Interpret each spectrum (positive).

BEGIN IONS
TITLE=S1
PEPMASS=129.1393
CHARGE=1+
84.0837 336
86.0523 140
112.1123 999 C7H14N+ loss of NH3
112.1166 267
END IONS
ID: C7H17N2+; most likely C7H16N2 as [M+H]+. No structure assigned. Elutes at 8.8 min. Energy setting: 15.

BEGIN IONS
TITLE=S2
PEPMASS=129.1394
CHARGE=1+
71.8881 308
78.9329 745
84.0812 330 C5H10N+ loss of C2H7N
112.1112 999 C7H14N+ loss of NH3
112.1147 270
129.1396 483 precursor
END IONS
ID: Ion formula C7H17N2+; adduct and structure open. Elutes at 7.4 min. Energy setting: 15.
Candidates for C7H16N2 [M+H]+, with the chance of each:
(1-ethylpyrrolidin-2-yl)methanamine, CCN1CCCC1CN 10%
1-Methylpyrrolidine-2-ethylamine, CN1CCCC1CCN 4%
(1-methylpiperidin-4-yl)methanamine, CN1CCC(CN)CC1 3%
something else 83%

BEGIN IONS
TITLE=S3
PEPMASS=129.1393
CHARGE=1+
84.0848 591
112.1117 999 C7H14N+ loss of NH3
113.1144 226
113.1187 373
END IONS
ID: C7H17N2+; most likely C7H16N2 as [M+H]+. No structure assigned. Elutes at 8.6 min. Energy setting: 15.

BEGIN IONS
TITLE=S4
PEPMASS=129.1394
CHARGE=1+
84.0833 331
85.0870 156
112.1132 999 C7H14N+ loss of NH3
113.1159 193
END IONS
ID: C7H17N2+; most likely C7H16N2 as [M+H]+. No structure assigned. Elutes at 7.6 min. Energy setting: 15.

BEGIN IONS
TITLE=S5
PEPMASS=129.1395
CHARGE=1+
55.0577 228
66.0487 842
84.0820 400 C5H10N+ loss of C2H7N
112.1129 999 C7H14N+ loss of NH3
113.1171 224
END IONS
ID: Ion formula C7H17N2+; adduct and structure open. Elutes at 8.8 min. Energy setting: 15.
Candidates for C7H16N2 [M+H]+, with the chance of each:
(1-ethylpyrrolidin-2-yl)methanamine, CCN1CCCC1CN 15%
1-Methylpyrrolidine-2-ethylamine, CN1CCCC1CCN 8%
something else 77%

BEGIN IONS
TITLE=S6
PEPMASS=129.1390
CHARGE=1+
84.0837 418
112.1127 999 C7H14N+ loss of NH3
113.1171 123
129.1386 78 precursor
END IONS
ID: C7H17N2+; most likely C7H16N2 as [M+H]+. No structure assigned. Elutes at 7.8 min. Energy setting: 15.

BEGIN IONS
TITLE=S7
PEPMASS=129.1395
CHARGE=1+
84.0820 999 C5H10N+ loss of C2H7N
112.1110 669 C7H14N+ loss of NH3
112.1147 202
END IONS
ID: C7H17N2+; most likely C7H16N2 as [M+H]+. No structure assigned. Elutes at 8.3 min. Energy setting: 15.

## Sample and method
Acquired on: Waters SYNAPT G2-S
